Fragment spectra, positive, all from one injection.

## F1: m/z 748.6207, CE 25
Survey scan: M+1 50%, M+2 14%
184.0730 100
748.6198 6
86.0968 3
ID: C42H87NO7P+; most likely C42H86NO7P as [M+H]+. No structure assigned. Class: Glycerophospholipids. Confidence 1.00. Retention 11.5 min.

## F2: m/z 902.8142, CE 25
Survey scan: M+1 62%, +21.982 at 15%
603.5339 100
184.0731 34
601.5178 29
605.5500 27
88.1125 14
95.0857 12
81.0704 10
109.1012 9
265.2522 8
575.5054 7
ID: Main product ions: 605.5500 C39H73O4+, 603.5339 C39H71O4+, 601.5178 C39H69O4+. Level 4: C57H108NO6+. Retention 11.5 min.

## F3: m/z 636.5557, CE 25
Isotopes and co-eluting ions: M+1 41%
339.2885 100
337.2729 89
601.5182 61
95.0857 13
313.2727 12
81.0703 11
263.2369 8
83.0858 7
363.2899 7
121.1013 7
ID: Main product ions: 601.5182 C39H69O4+, 95.0857 C7H11+. Head-group and chain ions give diacylglycerol: DG 18:1_18:2, C39H70O5, [M+NH4]+. Chain lengths come from the fragments; sn-positions and double-bond positions are open. Retention 11.5 min.

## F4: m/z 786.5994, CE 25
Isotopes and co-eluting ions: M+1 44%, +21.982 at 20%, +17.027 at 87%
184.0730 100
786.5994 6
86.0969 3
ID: Composition C44H85NO8P+; not identified further. Class: Glycerophospholipids. Confidence 1.00. Retention 11.5 min.

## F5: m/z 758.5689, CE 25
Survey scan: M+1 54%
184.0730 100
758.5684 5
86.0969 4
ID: [M+H]+ of PC 34:2, C42H80NO8P. Confidence 0.99. Retention 11.5 min.

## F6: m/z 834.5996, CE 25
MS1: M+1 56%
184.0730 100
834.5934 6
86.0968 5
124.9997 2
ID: Fragments: 184.0730 C5H15NO4P+, 86.0968 C5H12N+. Fragments are those of a phosphatidylcholine. Mass fits PC 40:6, C48H84NO8P, as [M+H]+. Retention 11.5 min.

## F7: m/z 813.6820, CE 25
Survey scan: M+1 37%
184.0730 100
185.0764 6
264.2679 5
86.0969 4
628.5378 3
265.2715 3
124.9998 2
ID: Assigned ions: 184.0730 C5H15NO4P+, 86.0969 C5H12N+. [M+H]+ of SM 42:2;O2, C47H93N2O6P (rule-based lipid annotation). Sum composition; the individual chains are not resolved. Retention 11.5 min.

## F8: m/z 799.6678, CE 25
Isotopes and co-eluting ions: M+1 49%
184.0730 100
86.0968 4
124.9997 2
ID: [M+H]+ of SM 41:2;O2, C46H91N2O6P. Confidence 0.97. Retention 11.5 min.

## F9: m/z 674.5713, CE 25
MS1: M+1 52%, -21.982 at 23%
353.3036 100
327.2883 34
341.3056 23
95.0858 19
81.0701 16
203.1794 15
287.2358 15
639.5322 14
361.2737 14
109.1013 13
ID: Peaks explained: 361.2737 C23H37O3+, 341.3056 C21H41O3+, 203.1794 C15H23+, 109.1013 C8H13+, 95.0858 C7H11+, 81.0701 C6H9+. [M+NH4]+ of DG 39:5, C42H72O5 (rule-based lipid annotation). Sum composition; the individual chains are not resolved. Retention 11.5 min.

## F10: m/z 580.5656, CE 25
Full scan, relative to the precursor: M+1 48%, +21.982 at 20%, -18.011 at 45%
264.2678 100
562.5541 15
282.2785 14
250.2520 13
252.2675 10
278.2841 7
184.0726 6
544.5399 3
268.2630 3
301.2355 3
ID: Fragment formulas: 282.2785 C18H36NO+, 278.2841 C19H36N+. Level 3: Cer 18:1;O2/19:0 | C37H73NO3 | [M+H]+. Double-bond positions are not determined. Retention 11.5 min.

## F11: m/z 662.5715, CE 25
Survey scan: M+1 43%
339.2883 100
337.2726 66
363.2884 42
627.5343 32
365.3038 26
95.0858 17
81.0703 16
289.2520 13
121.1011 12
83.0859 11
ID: Main product ions: 627.5343 C41H71O4+, 95.0858 C7H11+. [M+NH4]+ of DG 38:4, C41H72O5 (rule-based lipid annotation). Retention 11.5 min.

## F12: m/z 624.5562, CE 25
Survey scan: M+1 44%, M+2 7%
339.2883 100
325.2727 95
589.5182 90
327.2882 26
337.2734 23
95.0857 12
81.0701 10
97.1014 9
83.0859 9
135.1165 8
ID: Fragments: 589.5182 C38H69O4+, 337.2734 C21H37O3+, 95.0857 C7H11+, 81.0701 C6H9+. Head-group and chain ions give diacylglycerol: DG 17:1_18:1, C38H70O5, [M+NH4]+. Chain lengths come from the fragments; sn-positions and double-bond positions are open. Retention 11.5 min.

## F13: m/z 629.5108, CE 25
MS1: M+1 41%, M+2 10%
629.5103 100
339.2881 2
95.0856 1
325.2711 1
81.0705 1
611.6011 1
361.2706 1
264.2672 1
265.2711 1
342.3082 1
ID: Best ion formula, uncertain: C38H70NaO5+. Retention 11.5 min.

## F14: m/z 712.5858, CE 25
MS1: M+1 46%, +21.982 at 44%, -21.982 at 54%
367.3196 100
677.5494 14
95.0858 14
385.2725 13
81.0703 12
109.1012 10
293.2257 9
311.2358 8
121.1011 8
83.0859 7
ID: Main product ions: 677.5494 C45H73O4+, 109.1012 C8H13+, 95.0858 C7H11+, 81.0703 C6H9+. Head-group and chain ions give diacylglycerol: DG 20:1_22:6, C45H74O5, [M+NH4]+. Retention 11.5 min.

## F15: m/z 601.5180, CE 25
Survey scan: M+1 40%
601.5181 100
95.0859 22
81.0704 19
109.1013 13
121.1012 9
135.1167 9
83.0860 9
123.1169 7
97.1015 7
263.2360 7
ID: Main product ions: 121.1012 C9H13+, 109.1013 C8H13+, 95.0859 C7H11+, 81.0704 C6H9+. C39H69O4+; most likely C39H70O5 as [M+H-H2O]+. No structure assigned. Class: Glycerolipids. Confidence 0.95. Retention 11.5 min.

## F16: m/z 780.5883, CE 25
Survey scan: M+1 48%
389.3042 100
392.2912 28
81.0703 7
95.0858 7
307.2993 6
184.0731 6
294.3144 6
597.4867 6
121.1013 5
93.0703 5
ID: Peaks explained: 389.3042 C25H41O3+, 81.0703 C6H9+. Composition C45H83NO7P+; not identified further. Class: Glycerophospholipids. Confidence 1.00. Retention 11.6 min.

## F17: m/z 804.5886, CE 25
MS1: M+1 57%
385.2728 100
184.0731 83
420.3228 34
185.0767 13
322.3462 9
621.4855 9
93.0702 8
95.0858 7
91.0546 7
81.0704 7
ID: Composition C47H83NO7P+; not identified further. Class: Glycerophospholipids. Confidence 1.00. Retention 11.6 min.

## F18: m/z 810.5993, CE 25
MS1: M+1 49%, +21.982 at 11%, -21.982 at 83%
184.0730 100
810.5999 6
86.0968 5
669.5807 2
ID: [M+H]+ of PC 38:4, C46H84NO8P (rule-based lipid annotation). Retention 11.6 min.

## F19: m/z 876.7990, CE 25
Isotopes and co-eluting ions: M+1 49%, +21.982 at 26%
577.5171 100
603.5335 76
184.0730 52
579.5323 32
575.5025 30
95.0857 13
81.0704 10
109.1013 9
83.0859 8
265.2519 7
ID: Main product ions: 603.5335 C39H71O4+, 575.5025 C37H67O4+, 95.0857 C7H11+. [M+NH4]+ of TG 52:2, C55H102O6 (rule-based lipid annotation). Only the total of carbons and double bonds is known. Retention 11.6 min.

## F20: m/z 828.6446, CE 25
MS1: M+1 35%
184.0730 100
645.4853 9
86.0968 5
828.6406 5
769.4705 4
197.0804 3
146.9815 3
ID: Peaks explained: 645.4853 C36H70O7P+, 184.0730 C5H15NO4P+, 86.0968 C5H12N+. Best ion formula, uncertain: C47H91NO8P+. Retention 11.6 min.

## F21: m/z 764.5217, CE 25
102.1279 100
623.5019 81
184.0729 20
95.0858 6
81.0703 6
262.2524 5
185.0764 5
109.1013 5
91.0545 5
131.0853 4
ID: Fragment formulas: 262.2524 C18H32N+, 184.0729 C5H15NO4P+, 109.1013 C8H13+, 102.1279 C6H16N+, 95.0858 C7H11+, 81.0703 C6H9+. Composition C43H75NO8P+; not identified further. Class: Glycerophospholipids. Confidence 0.99. Retention 11.6 min.

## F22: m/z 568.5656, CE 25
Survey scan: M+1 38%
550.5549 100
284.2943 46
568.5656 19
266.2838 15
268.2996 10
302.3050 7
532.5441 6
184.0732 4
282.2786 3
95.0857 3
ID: The precursor loses H2O (water) to 550.5549, H4O2 (two waters) to 532.5441. Cer 36:0;O2, C36H73NO3, [M+H]+ (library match). Sum composition; the individual chains are not resolved. Class: ceramide. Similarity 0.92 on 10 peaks. Retention 11.6 min.

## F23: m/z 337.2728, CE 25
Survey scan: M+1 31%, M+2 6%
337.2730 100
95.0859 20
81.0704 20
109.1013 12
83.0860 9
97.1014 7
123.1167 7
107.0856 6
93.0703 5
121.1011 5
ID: Assigned ions: 95.0859 C7H11+, 81.0704 C6H9+. Composition C21H37O3+; not identified further. Possibly formed in the source. Confidence 1.00. Retention 11.6 min.

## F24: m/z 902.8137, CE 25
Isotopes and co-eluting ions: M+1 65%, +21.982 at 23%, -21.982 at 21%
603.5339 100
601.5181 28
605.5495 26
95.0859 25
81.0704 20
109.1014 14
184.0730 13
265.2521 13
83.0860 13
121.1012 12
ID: Fragments: 605.5495 C39H73O4+, 603.5339 C39H71O4+, 601.5181 C39H69O4+. Level 3: TG 54:3 | C57H104O6 | [M+NH4]+. Only the total of carbons and double bonds is known. Retention 11.6 min.

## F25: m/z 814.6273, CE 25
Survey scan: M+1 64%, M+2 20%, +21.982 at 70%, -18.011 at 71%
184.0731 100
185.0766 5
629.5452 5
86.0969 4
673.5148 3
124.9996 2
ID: PC 38:2, C46H88NO8P, [M+H]+; phosphatidylcholine by its class-specific fragments. Only the total of carbons and double bonds is known. Retention 11.6 min.

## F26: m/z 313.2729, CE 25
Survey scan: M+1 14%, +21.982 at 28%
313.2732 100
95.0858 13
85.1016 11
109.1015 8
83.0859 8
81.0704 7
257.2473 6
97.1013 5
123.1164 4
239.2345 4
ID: Fragment formulas: 109.1015 C8H13+, 95.0858 C7H11+, 85.1016 C6H13+. Composition C19H37O3+; not identified further. Possibly formed in the source. Confidence 1.00. Retention 11.6 min.

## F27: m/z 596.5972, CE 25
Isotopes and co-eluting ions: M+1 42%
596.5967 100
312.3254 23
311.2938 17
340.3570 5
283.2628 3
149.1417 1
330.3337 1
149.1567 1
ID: Fragment formulas: 312.3254 C20H42NO+, 311.2938 C20H39O2+. Composition C38H78NO3+; not identified further. Class: Fatty Acyls. Confidence 1.00. Retention 11.6 min.

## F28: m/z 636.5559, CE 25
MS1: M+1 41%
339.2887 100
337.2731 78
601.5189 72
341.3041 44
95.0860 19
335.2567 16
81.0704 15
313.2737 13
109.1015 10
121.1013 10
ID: Main product ions: 601.5189 C39H69O4+, 339.2887 C21H39O3+, 337.2731 C21H37O3+. DG 36:3, C39H70O5, [M+NH4]+; diacylglycerol by its class-specific fragments. Sum composition; the individual chains are not resolved. Retention 11.6 min.

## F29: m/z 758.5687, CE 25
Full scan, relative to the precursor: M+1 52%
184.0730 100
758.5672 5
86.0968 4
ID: [M+H]+ of PC 34:2, C42H80NO8P. Confidence 0.99. Retention 11.6 min.

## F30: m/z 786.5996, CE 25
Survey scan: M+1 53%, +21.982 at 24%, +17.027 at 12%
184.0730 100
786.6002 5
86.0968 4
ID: Composition C44H85NO8P+; not identified further. Class: Glycerophospholipids. Confidence 1.00. Retention 11.6 min.

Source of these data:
Instrument: Thermo Q Exactive Plus Orbitrap
Run type: pooled QC
Method: positive mode, reversed phase C18
Sample: material: Liver; chromatography: Reversed phase; ACQUITY UPLC CSH C18 (100 x 2.1mm,1.7um)
Data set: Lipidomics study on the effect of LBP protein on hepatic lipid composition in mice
